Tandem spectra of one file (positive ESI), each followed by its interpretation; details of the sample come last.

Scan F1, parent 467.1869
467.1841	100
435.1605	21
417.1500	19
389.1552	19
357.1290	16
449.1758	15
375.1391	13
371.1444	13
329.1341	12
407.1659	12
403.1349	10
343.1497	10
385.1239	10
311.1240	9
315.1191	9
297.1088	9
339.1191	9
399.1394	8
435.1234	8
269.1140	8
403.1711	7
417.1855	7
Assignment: Ion formula C23H31O10+; adduct and structure open. Estimated probability 0.99. Retention time: 366 s.
Peak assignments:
- 269.1140 C17H17O3+ (loss of C6H14O7)
- 315.1191 C18H19O5+ (loss of C5H12O5)
- 329.1341 C19H21O5+ (loss of C4H10O5)
- 339.1191 C20H19O5+ (loss of C3H12O5)
- 343.1497 C20H23O5+ (loss of C3H8O5)
- 357.1290 C20H21O6+ (loss of C3H10O4)
- 371.1444 C21H23O6+ (loss of C2H8O4)
- 375.1391 C20H23O7+ (loss of C3H8O3)
- 385.1239 C21H21O7+ (loss of C2H10O3)
- 389.1552 C21H25O7+ (loss of C2H6O3)
- 399.1394 C22H23O7+ (loss of CH8O3)
- 403.1349 C21H23O8+ (loss of C2H8O2)
- 403.1711 C22H27O7+ (loss of CH2O2 + H2O)
- 407.1659 C21H27O8+ (loss of C2H4O2)
- 417.1500 C22H25O8+ (loss of CH6O2)
- 435.1605 C22H27O9+ (loss of CH4O)
- 449.1758 C23H29O9+ (loss of H2O)
- 467.1841 C23H31O10+ (precursor)

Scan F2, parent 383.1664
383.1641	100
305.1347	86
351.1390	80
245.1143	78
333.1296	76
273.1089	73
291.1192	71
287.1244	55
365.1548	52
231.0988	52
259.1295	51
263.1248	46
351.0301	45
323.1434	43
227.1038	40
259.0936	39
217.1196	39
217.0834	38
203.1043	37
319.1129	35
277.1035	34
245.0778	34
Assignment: C19H27O8+; most likely C19H26O8 as [M+H]+. No structure assigned. Estimated probability 0.96. Retention time: 367 s.
Peak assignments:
- 203.1043 C13H15O2+ (loss of C6H12O6)
- 217.0834 C13H13O3+ (loss of C6H14O5)
- 217.1196 C14H17O2+ (loss of C5H10O6)
- 231.0988 C14H15O3+ (loss of C5H12O5)
- 245.1143 C15H17O3+ (loss of C4H10O5)
- 259.1295 C16H19O3+ (loss of C3H8O5)
- 263.1248 C15H19O4+ (loss of C4H8O4)
- 273.1089 C16H17O4+ (loss of C3H10O4)
- 277.1035 C15H17O5+ (loss of C4H10O3)
- 287.1244 C17H19O4+ (loss of C2H8O4)
- 291.1192 C16H19O5+ (loss of C3H8O3)
- 305.1347 C17H21O5+ (loss of C2H6O3)
- 319.1129 C17H19O6+ (loss of C2H8O2)
- 333.1296 C18H21O6+ (loss of CH6O2)
- 351.1390 C18H23O7+ (loss of CH4O)
- 365.1548 C19H25O7+ (loss of H2O)
- 383.1641 C19H27O8+ (precursor)

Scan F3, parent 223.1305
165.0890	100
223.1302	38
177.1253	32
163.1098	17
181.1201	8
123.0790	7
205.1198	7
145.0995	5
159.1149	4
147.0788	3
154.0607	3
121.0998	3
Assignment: Ion formula C13H19O3+; adduct and structure open. Estimated probability 1.00. Retention time: 368 s.
Peak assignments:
- 123.0790 C8H11O+ (loss of C5H8O2)
- 145.0995 C11H13+ (loss of C2H6O3)
- 159.1149 C12H15+ (loss of CH2O2 + H2O)
- 163.1098 C11H15O+ (loss of C2H4O2)
- 165.0890 C10H13O2+ (loss of C3H6O)
- 177.1253 C12H17O+ (loss of CH2O2)
- 181.1201 C11H17O2+ (loss of C2H2O)
- 205.1198 C13H17O2+ (loss of H2O)
- 223.1302 C13H19O3+ (precursor)

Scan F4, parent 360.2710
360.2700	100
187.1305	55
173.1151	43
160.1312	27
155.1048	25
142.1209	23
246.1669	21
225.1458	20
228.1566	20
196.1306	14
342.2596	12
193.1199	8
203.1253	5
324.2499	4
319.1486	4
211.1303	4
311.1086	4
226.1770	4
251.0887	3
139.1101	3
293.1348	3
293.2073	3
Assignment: C19H38NO5+; most likely C19H37NO5 as [M+H]+. No structure assigned. Estimated probability 0.86. Retention time: 369 s.
Peak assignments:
- 139.1101 C9H15O+
- 142.1209 C8H16NO+
- 155.1048 C9H15O2+
- 160.1312 C8H18NO2+
- 173.1151 C9H17O3+ (loss of C10H21NO2)
- 187.1305 C10H19O3+ (loss of C9H19NO2)
- 193.1199 C12H17O2+ (loss of C7H21NO3)
- 196.1306 C11H18NO2+ (loss of C8H20O3)
- 203.1253 C10H19O4+ (loss of C9H19NO)
- 226.1770 C13H24NO2+ (loss of C6H14O3)
- 228.1566 C12H22NO3+ (loss of C7H16O2)
- 246.1669 C12H24NO4+ (loss of C7H14O)
- 293.2073 C18H29O3+ (loss of CH9NO2)
- 324.2499 C19H34NO3+ (loss of 2 H2O)
- 342.2596 C19H36NO4+ (loss of H2O)
- 360.2700 C19H38NO5+ (precursor)

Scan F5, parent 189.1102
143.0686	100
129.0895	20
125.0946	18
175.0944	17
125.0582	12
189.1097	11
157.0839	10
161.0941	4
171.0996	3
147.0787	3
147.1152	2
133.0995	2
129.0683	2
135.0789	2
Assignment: C9H17O4+; most likely C9H16O4 as [M+H]+. No structure assigned. Estimated probability 0.98. Retention time: 369 s.
Peak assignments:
- 125.0582 C7H9O2+ (loss of C2H8O2)
- 125.0946 C8H13O+ (loss of CH2O2 + H2O)
- 129.0895 C7H13O2+ (loss of C2H4O2)
- 143.0686 C7H11O3+ (loss of C2H6O)
- 157.0839 C8H13O3+ (loss of CH4O)
- 175.0944 C8H15O4+ (loss of CH2)
- 189.1097 C9H17O4+ (precursor)

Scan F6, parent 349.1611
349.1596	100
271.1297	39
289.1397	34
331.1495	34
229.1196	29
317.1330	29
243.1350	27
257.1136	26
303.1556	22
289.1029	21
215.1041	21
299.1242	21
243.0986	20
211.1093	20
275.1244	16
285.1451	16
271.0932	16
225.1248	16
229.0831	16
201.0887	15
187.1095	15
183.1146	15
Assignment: Ion formula C19H25O6+; adduct and structure open. Estimated probability 1.00. Retention time: 370 s.
Peak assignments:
- 183.1146 C14H15+ (loss of C5H10O6)
- 187.1095 C13H15O+ (loss of C6H10O5)
- 201.0887 C13H13O2+ (loss of C6H12O4)
- 211.1093 C15H15O+ (loss of C4H10O5)
- 215.1041 C14H15O2+ (loss of C5H10O4)
- 225.1248 C16H17O+ (loss of C3H8O5)
- 229.0831 C14H13O3+ (loss of C5H12O3)
- 229.1196 C15H17O2+ (loss of C4H8O4)
- 243.0986 C15H15O3+ (loss of C4H10O3)
- 243.1350 C16H19O2+ (loss of C3H6O4)
- 257.1136 C16H17O3+ (loss of C3H8O3)
- 271.0932 C16H15O4+ (loss of C3H10O2)
- 271.1297 C17H19O3+ (loss of C2H6O3)
- 275.1244 C16H19O4+ (loss of C3H6O2)
- 285.1451 C18H21O3+ (loss of CH2O2 + H2O)
- 289.1029 C16H17O5+ (loss of C3H8O)
- 289.1397 C17H21O4+ (loss of C2H4O2)
- 299.1242 C18H19O4+ (loss of CH6O2)
- 303.1556 C18H23O4+ (loss of CH2O2)
- 331.1495 C19H23O5+ (loss of H2O)
- 349.1596 C19H25O6+ (precursor)

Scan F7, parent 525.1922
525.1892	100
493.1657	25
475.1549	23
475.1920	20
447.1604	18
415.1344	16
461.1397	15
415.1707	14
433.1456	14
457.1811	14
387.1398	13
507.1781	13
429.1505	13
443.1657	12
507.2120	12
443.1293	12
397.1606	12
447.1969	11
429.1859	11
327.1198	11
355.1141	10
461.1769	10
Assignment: C25H33O12+ fits the precursor and fragments; [M+H]+ of C25H32O12. Structure not assigned. Retention time: 370 s.
Peak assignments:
- 327.1198 C19H19O5+ (loss of C6H14O7)
- 387.1398 C21H23O7+ (loss of C4H10O5)
- 397.1606 C23H25O6+ (loss of C2H8O6)
- 415.1344 C22H23O8+ (loss of C3H10O4)
- 415.1707 C23H27O7+ (loss of C2H6O5)
- 429.1505 C23H25O8+ (loss of C2H8O4)
- 429.1859 C24H29O7+ (loss of CH4O5)
- 433.1456 C22H25O9+ (loss of C3H8O3)
- 443.1293 C23H23O9+ (loss of C2H10O3)
- 443.1657 C24H27O8+ (loss of CH6O4)
- 447.1604 C23H27O9+ (loss of C2H6O3)
- 447.1969 C24H31O8+ (loss of CH2O4)
- 461.1397 C23H25O10+ (loss of C2H8O2)
- 475.1549 C24H27O10+ (loss of CH6O2)
- 493.1657 C24H29O11+ (loss of CH4O)
- 525.1892 C25H33O12+ (precursor)

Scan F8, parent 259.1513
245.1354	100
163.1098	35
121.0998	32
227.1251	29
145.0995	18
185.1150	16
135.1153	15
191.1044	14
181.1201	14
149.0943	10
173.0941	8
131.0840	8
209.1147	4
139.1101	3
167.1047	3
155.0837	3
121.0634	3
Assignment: C13H23O5+; most likely C13H22O5 as [M+H]+. No structure assigned. Estimated probability 0.93. Retention time: 373 s.
Peak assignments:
- 121.0998 C9H13+ (loss of C4H10O5)
- 131.0840 C10H11+ (loss of C3H12O5)
- 135.1153 C10H15+ (loss of C3H8O5)
- 145.0995 C11H13+ (loss of C2H10O5)
- 149.0943 C10H13O+ (loss of C3H10O4)
- 163.1098 C11H15O+ (loss of C2H8O4)
- 173.0941 C12H13O+ (loss of CH10O4)
- 181.1201 C11H17O2+ (loss of C2H6O3)
- 185.1150 C10H17O3+ (loss of C3H6O2)
- 191.1044 C12H15O2+ (loss of CH8O3)
- 227.1251 C12H19O4+ (loss of CH4O)
- 245.1354 C12H21O5+ (loss of CH2)

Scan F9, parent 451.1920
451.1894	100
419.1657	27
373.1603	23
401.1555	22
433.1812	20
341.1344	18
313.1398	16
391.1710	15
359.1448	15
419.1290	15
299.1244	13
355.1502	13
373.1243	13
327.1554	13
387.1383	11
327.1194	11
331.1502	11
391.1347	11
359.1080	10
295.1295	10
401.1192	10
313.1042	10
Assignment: Ion formula C23H31O9+; adduct and structure open. Estimated probability 0.99. Retention time: 375 s.
Peak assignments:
- 299.1244 C18H19O4+ (loss of C5H12O5)
- 313.1398 C19H21O4+ (loss of C4H10O5)
- 327.1554 C20H23O4+ (loss of C3H8O5)
- 331.1502 C19H23O5+ (loss of C4H8O4)
- 341.1344 C20H21O5+ (loss of C3H10O4)
- 355.1502 C21H23O5+ (loss of C2H8O4)
- 359.1448 C20H23O6+ (loss of C3H8O3)
- 373.1243 C20H21O7+ (loss of C3H10O2)
- 373.1603 C21H25O6+ (loss of C2H6O3)
- 387.1383 C21H23O7+ (loss of C2H8O2)
- 391.1347 C20H23O8+ (loss of C3H8O)
- 391.1710 C21H27O7+ (loss of C2H4O2)
- 401.1555 C22H25O7+ (loss of CH6O2)
- 419.1657 C22H27O8+ (loss of CH4O)
- 433.1812 C23H29O8+ (loss of H2O)
- 451.1894 C23H31O9+ (precursor)

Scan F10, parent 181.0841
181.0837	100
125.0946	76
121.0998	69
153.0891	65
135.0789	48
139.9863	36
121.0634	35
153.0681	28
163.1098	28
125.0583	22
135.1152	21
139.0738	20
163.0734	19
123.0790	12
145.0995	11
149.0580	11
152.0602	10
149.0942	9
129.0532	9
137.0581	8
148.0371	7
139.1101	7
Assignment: Ion formula C10H13O3+; adduct and structure open. Estimated probability 1.00. Retention time: 377 s.
Peak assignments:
- 121.0634 C8H9O+ (loss of C2H4O2)
- 123.0790 C8H11O+ (loss of C2H2O2)
- 125.0583 C7H9O2+ (loss of C3H4O)
- 125.0946 C8H13O+ (loss of C2O2)
- 129.0532 C6H9O3+ (loss of C4H4)
- 135.0789 C9H11O+ (loss of CH2O2)
- 137.0581 C8H9O2+ (loss of C2H4O)
- 139.0738 C8H11O2+ (loss of C2H2O)
- 149.0580 C9H9O2+ (loss of CH4O)
- 153.0891 C9H13O2+ (loss of CO)
- 163.0734 C10H11O2+ (loss of H2O)
- 181.0837 C10H13O3+ (precursor)

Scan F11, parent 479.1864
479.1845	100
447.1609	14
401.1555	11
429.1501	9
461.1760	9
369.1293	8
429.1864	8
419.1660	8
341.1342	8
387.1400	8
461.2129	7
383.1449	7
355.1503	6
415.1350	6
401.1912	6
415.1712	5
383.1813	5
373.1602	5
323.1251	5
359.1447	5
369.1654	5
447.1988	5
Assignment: Ion formula C24H31O10+; adduct and structure open. Estimated probability 0.91. Retention time: 377 s.
Peak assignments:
- 341.1342 C20H21O5+ (loss of C4H10O5)
- 355.1503 C21H23O5+ (loss of C3H8O5)
- 359.1447 C20H23O6+ (loss of C4H8O4)
- 369.1293 C21H21O6+ (loss of C3H10O4)
- 369.1654 C22H25O5+ (loss of C2H6O5)
- 373.1602 C21H25O6+ (loss of C3H6O4)
- 383.1449 C22H23O6+ (loss of C2H8O4)
- 383.1813 C23H27O5+ (loss of CH4O5)
- 387.1400 C21H23O7+ (loss of C3H8O3)
- 401.1555 C22H25O7+ (loss of C2H6O3)
- 401.1912 C23H29O6+ (loss of CH2O4)
- 415.1350 C22H23O8+ (loss of C2H8O2)
- 415.1712 C23H27O7+ (loss of CH2O2 + H2O)
- 419.1660 C22H27O8+ (loss of C2H4O2)
- 429.1501 C23H25O8+ (loss of CH6O2)
- 447.1609 C23H27O9+ (loss of CH4O)
- 461.1760 C24H29O9+ (loss of H2O)
- 479.1845 C24H31O10+ (precursor)

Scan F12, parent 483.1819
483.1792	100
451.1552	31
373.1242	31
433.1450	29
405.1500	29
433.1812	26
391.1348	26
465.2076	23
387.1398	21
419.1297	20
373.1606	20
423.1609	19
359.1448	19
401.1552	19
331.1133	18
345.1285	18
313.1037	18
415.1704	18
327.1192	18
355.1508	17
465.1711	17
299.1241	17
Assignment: C23H31O11+; most likely C23H30O11 as [M+H]+. No structure assigned. Estimated probability 0.84. Retention time: 377 s.
Peak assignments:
- 299.1241 C18H19O4+ (loss of C5H12O7)
- 331.1133 C18H19O6+ (loss of C5H12O5)
- 345.1285 C19H21O6+ (loss of C4H10O5)
- 355.1508 C21H23O5+ (loss of C2H8O6)
- 359.1448 C20H23O6+ (loss of C3H8O5)
- 373.1242 C20H21O7+ (loss of C3H10O4)
- 373.1606 C21H25O6+ (loss of C2H6O5)
- 387.1398 C21H23O7+ (loss of C2H8O4)
- 391.1348 C20H23O8+ (loss of C3H8O3)
- 401.1552 C22H25O7+ (loss of CH6O4)
- 405.1500 C21H25O8+ (loss of C2H6O3)
- 419.1297 C21H23O9+ (loss of C2H8O2)
- 423.1609 C21H27O9+ (loss of C2H4O2)
- 433.1450 C22H25O9+ (loss of CH6O2)
- 451.1552 C22H27O10+ (loss of CH4O)
- 465.1711 C23H29O10+ (loss of H2O)
- 483.1792 C23H31O11+ (precursor)

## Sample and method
Acquired on: Orbitrap Fusion
Preparation in this study: Positive mode LC-MS/MS on an Orbitrap Fusion; MS2 acquisition.
Sample: method: positive mode, MS2, Orbitrap Fusion
Title: DOM Interlab-LCMS 2021 - lab20
